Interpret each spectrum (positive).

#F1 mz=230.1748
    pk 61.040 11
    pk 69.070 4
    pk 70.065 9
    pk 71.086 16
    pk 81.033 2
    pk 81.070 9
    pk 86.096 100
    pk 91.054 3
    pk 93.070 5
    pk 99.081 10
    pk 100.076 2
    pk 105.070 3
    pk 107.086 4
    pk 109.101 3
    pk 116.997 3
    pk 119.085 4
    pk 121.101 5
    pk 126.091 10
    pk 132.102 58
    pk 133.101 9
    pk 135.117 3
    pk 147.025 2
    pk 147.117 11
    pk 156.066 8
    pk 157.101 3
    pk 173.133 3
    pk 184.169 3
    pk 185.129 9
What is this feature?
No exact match. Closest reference: Leu-C9:0, CCCCCCCCC(=O)NC(CC(C)C)C(=O)O ([M+H]+ 272.2220), shifted by -42.0470 (-C3H6). So [M+H]+ of C12H23NO3. Treat the relationship as a lead only. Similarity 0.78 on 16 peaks. It comes off at 4.4 min.
Annotated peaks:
- m/z 184.169 C11H22NO+ (loss of CH2O2)
- m/z 135.117 C10H15+ (loss of C2H9NO3)
- m/z 133.101 C10H13+ (loss of C2H11NO3)
- m/z 132.102 C6H14NO2+ (loss of C6H10O)
- m/z 121.101 C9H13+
- m/z 119.085 C9H11+
- m/z 109.101 C8H13+
- m/z 107.086 C8H11+
- m/z 105.070 C8H9+
- m/z 99.081 C6H11O+
- m/z 93.070 C7H9+
- m/z 91.054 C7H7+
- m/z 86.096 C5H12N+
- m/z 81.070 C6H9+
- m/z 69.070 C5H9+

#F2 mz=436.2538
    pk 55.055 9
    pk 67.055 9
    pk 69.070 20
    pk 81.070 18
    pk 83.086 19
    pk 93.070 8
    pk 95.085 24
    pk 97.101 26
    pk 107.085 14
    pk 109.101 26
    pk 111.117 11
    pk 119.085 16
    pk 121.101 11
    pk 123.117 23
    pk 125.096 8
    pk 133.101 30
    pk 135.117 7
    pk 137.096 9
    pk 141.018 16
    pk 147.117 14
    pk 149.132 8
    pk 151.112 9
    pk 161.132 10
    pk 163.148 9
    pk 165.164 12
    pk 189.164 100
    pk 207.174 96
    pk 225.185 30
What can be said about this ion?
Ion C20H38NO9+, likely [M+NH4]+ of C20H34O9; structure open. Estimated probability 0.95. It comes off at 4.4 min.
Annotated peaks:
- m/z 225.185 C14H25O2+
- m/z 207.174 C14H23O+
- m/z 189.164 C14H21+
- m/z 165.164 C12H21+
- m/z 163.148 C12H19+
- m/z 161.132 C12H17+
- m/z 151.112 C10H15O+
- m/z 149.132 C11H17+
- m/z 147.117 C11H15+
- m/z 141.018 C6H5O4+
- m/z 137.096 C9H13O+
- m/z 135.117 C10H15+
- m/z 133.101 C10H13+
- m/z 125.096 C8H13O+
- m/z 123.117 C9H15+
- m/z 121.101 C9H13+
- m/z 119.085 C9H11+
- m/z 111.117 C8H15+
- m/z 109.101 C8H13+
- m/z 107.085 C8H11+
- m/z 97.101 C7H13+
- m/z 95.085 C7H11+
- m/z 93.070 C7H9+
- m/z 83.086 C6H11+
- m/z 81.070 C6H9+
- m/z 69.070 C5H9+
- m/z 67.055 C5H7+
- m/z 55.055 C4H7+

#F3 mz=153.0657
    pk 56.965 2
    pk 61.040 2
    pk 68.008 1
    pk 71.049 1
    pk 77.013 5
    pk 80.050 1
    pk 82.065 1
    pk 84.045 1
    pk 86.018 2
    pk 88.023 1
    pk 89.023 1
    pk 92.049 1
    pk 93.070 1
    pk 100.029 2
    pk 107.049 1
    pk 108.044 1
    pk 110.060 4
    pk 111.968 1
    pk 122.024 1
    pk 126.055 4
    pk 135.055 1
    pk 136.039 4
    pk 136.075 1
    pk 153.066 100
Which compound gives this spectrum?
Ion formula C7H9N2O2+; adduct and structure open. Estimated probability 1.00. It comes off at 4.4 min.
Annotated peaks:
- m/z 153.066 C7H9N2O2+ (precursor)
- m/z 136.039 C7H6NO2+ (loss of NH3)
- m/z 135.055 C7H7N2O+ (loss of H2O)
- m/z 126.055 C6H8NO2+ (loss of HCN)
- m/z 122.024 C6H4NO2+ (loss of CH5N)
- m/z 110.060 C6H8NO+ (loss of HNCO)
- m/z 108.044 C6H6NO+ (loss of CH3NO)
- m/z 92.049 C6H6N+ (loss of CH3NO2)
- m/z 84.045 C4H6NO+ (loss of C3H3NO)
- m/z 82.065 C5H8N+ (loss of C2HNO2)
- m/z 80.050 C5H6N+ (loss of C2H3NO2)
- m/z 77.013 C4HN2+ (loss of C3H8O2)
- m/z 71.049 C4H7O+ (loss of C3H2N2O)

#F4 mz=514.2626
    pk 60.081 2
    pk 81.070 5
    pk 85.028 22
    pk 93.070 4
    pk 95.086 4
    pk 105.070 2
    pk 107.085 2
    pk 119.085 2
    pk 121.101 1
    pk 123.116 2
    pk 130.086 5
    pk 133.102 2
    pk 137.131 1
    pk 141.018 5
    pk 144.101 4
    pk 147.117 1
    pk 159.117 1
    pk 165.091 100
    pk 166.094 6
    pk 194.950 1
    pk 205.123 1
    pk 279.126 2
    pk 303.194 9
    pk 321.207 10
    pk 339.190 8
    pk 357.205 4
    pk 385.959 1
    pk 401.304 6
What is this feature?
Ion C25H40NO10+, likely [M+NH4]+ of C25H36O10; structure open. Class: Organooxygen compounds. Estimated probability 0.99. It comes off at 4.4 min.
Possible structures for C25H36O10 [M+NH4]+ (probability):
- alpha-CMBHC glucuronide, Cc1c(C)c2c(c(C)c1OC1OC(C(=O)O)C(O)C(O)C1O)CCC(C)(CCCC(C)C(=O)O)O2, p=32%
- Cc1c(C)c2c(c(C)c1O)CCC(C)(CCCC(C)C(=O)OC1OC(C(=O)O)C(O)C(O)C1O)O2 (in silico), p=4%
- not listed, p=64%
Annotated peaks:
- m/z 357.205 C22H29O4+
- m/z 321.207 C19H29O4+
- m/z 303.194 C19H27O3+
- m/z 165.091 C10H13O2+
- m/z 141.018 C6H5O4+
- m/z 95.086 C7H11+
- m/z 85.028 C4H5O2+
- m/z 81.070 C6H9+

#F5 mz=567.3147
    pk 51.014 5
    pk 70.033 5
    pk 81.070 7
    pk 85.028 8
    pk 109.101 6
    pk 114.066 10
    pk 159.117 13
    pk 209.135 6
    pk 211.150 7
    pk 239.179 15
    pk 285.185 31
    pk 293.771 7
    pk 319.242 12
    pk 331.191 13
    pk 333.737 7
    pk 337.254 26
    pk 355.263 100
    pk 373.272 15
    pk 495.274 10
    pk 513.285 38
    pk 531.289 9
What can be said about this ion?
Ion formula C30H47O10+; adduct and structure open. Class: Steroids and steroid derivatives. Estimated probability 0.96. It comes off at 4.4 min.
Possible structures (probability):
- choloyl-24-O-(beta-glucuronate), CC(CCC(=O)OC1OC(C(=O)O)C(O)C(O)C1O)C1CCC2C3C(O)CC4CC(O)CCC4(C)C3CC(O)C12C as [M+H-H2O]+, p=12%
- hyocholoyl-24-O-(beta-glucuronate), CC(CCC(=O)OC1OC(C(=O)O)C(O)C(O)C1O)C1CCC2C3C(O)C(O)C4CC(O)CCC4(C)C3CCC12C as [M+H-H2O]+, p=8%
- CC(CCC(=O)O)C1CCC2C3C(=O)CC4CC(OC(=O)C(O)C(O)C(O)C(O)C=O)CCC4(C)C3CCC12C as [M+H]+ (in silico), p=4%
- not listed, p=76%
Annotated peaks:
- m/z 513.285 C30H41O7+ (loss of 3 H2O)
- m/z 495.274 C30H39O6+ (loss of H8O4)
- m/z 373.272 C24H37O3+
- m/z 355.263 C24H35O2+
- m/z 331.191 C20H27O4+
- m/z 285.185 C19H25O2+
- m/z 239.179 C18H23+
- m/z 159.117 C12H15+
- m/z 109.101 C8H13+
- m/z 85.028 C4H5O2+
- m/z 81.070 C6H9+

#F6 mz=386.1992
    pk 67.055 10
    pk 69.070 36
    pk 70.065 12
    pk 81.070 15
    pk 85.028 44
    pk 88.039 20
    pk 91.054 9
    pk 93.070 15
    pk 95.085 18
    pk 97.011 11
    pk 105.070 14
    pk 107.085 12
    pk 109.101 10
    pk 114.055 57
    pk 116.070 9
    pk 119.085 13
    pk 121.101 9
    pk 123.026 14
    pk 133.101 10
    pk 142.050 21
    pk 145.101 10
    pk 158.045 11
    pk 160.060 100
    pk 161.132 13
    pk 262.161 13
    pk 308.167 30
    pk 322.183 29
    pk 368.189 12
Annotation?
Best ion formula, uncertain: C19H32NO5S+. Estimated probability 0.81. It comes off at 4.4 min.
Annotated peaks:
- m/z 368.189 C19H30NO4S+ (loss of H2O)
- m/z 322.183 C18H28NO2S+ (loss of CH2O2 + H2O)
- m/z 308.167 C17H26NO2S+ (loss of C2H6O3)
- m/z 262.161 C16H24NS+
- m/z 161.132 C12H17+
- m/z 160.060 C6H10NO4+
- m/z 158.045 C6H8NO4+
- m/z 145.101 C11H13+
- m/z 142.050 C6H8NO3+
- m/z 133.101 C10H13+
- m/z 123.026 C7H7S+
- m/z 121.101 C9H13+
- m/z 119.085 C9H11+
- m/z 116.070 C5H10NO2+
- m/z 114.055 C5H8NO2+
- m/z 109.101 C8H13+
- m/z 107.085 C8H11+
- m/z 105.070 C8H9+
- m/z 97.011 C5H5S+
- m/z 95.085 C7H11+
- m/z 93.070 C7H9+
- m/z 91.054 C7H7+
- m/z 88.039 C3H6NO2+
- m/z 85.028 C4H5O2+
- m/z 81.070 C6H9+
- m/z 70.065 C4H8N+
- m/z 69.070 C5H9+
- m/z 67.055 C5H7+

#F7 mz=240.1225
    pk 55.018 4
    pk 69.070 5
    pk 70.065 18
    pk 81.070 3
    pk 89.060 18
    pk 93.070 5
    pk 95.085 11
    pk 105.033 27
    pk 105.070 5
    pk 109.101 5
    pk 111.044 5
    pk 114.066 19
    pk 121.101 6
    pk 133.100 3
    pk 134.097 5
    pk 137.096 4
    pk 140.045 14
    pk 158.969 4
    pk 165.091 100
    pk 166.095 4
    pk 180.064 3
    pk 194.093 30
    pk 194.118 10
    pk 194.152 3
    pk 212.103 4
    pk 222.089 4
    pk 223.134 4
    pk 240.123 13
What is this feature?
Ion C12H18NO4+, likely [M+H]+ of C12H17NO4; structure open. Class: Carboxylic acids and derivatives. Estimated probability 0.93. It comes off at 4.4 min.
Annotated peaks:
- m/z 240.123 C12H18NO4+ (precursor)
- m/z 194.118 C11H16NO2+ (loss of CH2O2)
- m/z 165.091 C10H13O2+ (loss of C2H5NO2)
- m/z 134.097 C9H12N+
- m/z 121.101 C9H13+
- m/z 111.044 C6H7O2+
- m/z 109.101 C8H13+
- m/z 105.070 C8H9+
- m/z 105.033 C7H5O+
- m/z 95.085 C7H11+
- m/z 93.070 C7H9+
- m/z 89.060 C4H9O2+
- m/z 70.065 C4H8N+
- m/z 69.070 C5H9+

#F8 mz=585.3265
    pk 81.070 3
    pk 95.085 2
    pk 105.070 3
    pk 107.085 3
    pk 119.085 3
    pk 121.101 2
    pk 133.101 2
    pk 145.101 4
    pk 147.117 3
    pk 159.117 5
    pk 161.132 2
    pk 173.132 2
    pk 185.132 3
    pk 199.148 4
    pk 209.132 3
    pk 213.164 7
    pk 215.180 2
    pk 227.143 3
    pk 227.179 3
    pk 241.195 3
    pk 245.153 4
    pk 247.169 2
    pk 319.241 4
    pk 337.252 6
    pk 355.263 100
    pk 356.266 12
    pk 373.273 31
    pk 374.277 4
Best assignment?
Ion C30H49O11+, likely [M+H]+ of C30H48O11; structure open. Class: Steroids and steroid derivatives. Estimated probability 0.72. It comes off at 4.4 min.
Possible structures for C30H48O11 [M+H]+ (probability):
- hyocholate 6-O-(beta-glucuronate), CC(CCC(=O)O)C1CCC2C3C(O)C(OC4OC(C(=O)O)C(O)C(O)C4O)C4CC(O)CCC4(C)C3CCC12C, p=8%
- CC(CCC(=O)O)C1CCC2C3C(OC4OC(C(=O)O)C(O)C(O)C4O)C(O)C4CC(O)CCC4(C)C3CCC12C, p=6%
- not listed, p=86%
Annotated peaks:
- m/z 373.273 C24H37O3+
- m/z 355.263 C24H35O2+
- m/z 319.241 C24H31+
- m/z 245.153 C16H21O2+
- m/z 213.164 C16H21+
- m/z 159.117 C12H15+

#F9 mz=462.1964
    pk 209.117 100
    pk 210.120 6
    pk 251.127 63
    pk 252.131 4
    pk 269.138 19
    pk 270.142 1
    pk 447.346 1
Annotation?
Ion C20H32NO11+, likely [M+NH4]+ of C20H28O11; structure open. Estimated probability 0.99. It comes off at 4.5 min.
Annotated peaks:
- m/z 269.138 C14H21O5+
- m/z 251.127 C14H19O4+
- m/z 209.117 C12H17O3+

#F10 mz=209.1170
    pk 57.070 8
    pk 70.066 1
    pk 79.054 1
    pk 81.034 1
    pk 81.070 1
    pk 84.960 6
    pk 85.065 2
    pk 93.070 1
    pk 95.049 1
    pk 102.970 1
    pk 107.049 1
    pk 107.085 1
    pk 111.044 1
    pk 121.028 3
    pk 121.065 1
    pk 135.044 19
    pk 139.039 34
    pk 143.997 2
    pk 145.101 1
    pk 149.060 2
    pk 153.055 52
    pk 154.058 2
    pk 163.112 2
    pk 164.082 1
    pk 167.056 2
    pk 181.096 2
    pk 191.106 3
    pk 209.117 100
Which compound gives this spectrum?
Ion formula C12H17O3+; adduct and structure open. Estimated probability 1.00. It comes off at 4.5 min.
Annotated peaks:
- m/z 209.117 C12H17O3+ (precursor)
- m/z 191.106 C12H15O2+ (loss of H2O)
- m/z 153.055 C8H9O3+ (loss of C4H8)
- m/z 139.039 C7H7O3+ (loss of C5H10)
- m/z 135.044 C8H7O2+ (loss of C4H10O)
- m/z 121.028 C7H5O2+ (loss of C5H12O)
- m/z 57.070 C4H9+

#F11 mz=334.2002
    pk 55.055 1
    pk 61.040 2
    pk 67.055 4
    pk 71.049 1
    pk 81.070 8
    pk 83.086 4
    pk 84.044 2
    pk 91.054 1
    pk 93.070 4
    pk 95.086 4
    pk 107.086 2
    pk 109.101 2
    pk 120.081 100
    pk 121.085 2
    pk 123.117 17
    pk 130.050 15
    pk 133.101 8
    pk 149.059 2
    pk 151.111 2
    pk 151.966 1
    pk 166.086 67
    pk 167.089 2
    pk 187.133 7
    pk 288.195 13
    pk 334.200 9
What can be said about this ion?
Ion C19H28NO4+, likely [M+H]+ of C19H27NO4; structure open. Estimated probability 0.98. It comes off at 4.5 min.
Possible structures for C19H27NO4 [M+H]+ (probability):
- CC(=O)CCCCCCCC(=O)NC(Cc1ccccc1)C(=O)O (in silico), p=19%
- not listed, p=81%
Annotated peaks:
- m/z 334.200 C19H28NO4+ (precursor)
- m/z 288.195 C18H26NO2+ (loss of CH2O2)
- m/z 187.133 C10H19O3+
- m/z 166.086 C9H12NO2+
- m/z 133.101 C10H13+
- m/z 130.050 C5H8NO3+
- m/z 123.117 C9H15+
- m/z 120.081 C8H10N+
- m/z 83.086 C6H11+
- m/z 81.070 C6H9+
- m/z 67.055 C5H7+

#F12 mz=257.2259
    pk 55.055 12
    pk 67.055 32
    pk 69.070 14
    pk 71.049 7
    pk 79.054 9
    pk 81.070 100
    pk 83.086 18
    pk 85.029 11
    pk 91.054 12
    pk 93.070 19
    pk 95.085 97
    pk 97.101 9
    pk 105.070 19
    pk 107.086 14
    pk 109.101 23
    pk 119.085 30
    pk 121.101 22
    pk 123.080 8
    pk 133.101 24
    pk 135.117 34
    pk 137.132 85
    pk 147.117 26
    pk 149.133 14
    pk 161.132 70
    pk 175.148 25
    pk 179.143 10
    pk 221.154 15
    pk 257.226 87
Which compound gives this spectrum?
Ion formula C19H29+; adduct and structure open. Estimated probability 0.96. It comes off at 4.5 min.
Annotated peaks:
- m/z 257.226 C19H29+ (precursor)
- m/z 175.148 C13H19+ (loss of C6H10)
- m/z 161.132 C12H17+ (loss of C7H12)
- m/z 149.133 C11H17+
- m/z 147.117 C11H15+
- m/z 137.132 C10H17+
- m/z 135.117 C10H15+
- m/z 133.101 C10H13+
- m/z 121.101 C9H13+
- m/z 119.085 C9H11+
- m/z 109.101 C8H13+
- m/z 107.086 C8H11+
- m/z 105.070 C8H9+
- m/z 97.101 C7H13+
- m/z 95.085 C7H11+
- m/z 93.070 C7H9+
- m/z 91.054 C7H7+
- m/z 83.086 C6H11+
- m/z 81.070 C6H9+
- m/z 79.054 C6H7+
- m/z 69.070 C5H9+
- m/z 67.055 C5H7+
- m/z 55.055 C4H7+

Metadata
Source: Homo sapiens
Acquired on: Q Exactive
Preparation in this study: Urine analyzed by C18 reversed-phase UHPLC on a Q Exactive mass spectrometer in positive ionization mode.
Method: C18 RP-UHPLC positive mode, Q Exactive
Clinical group: healthy
Material: urine
Project: SEED Grants - - Urine
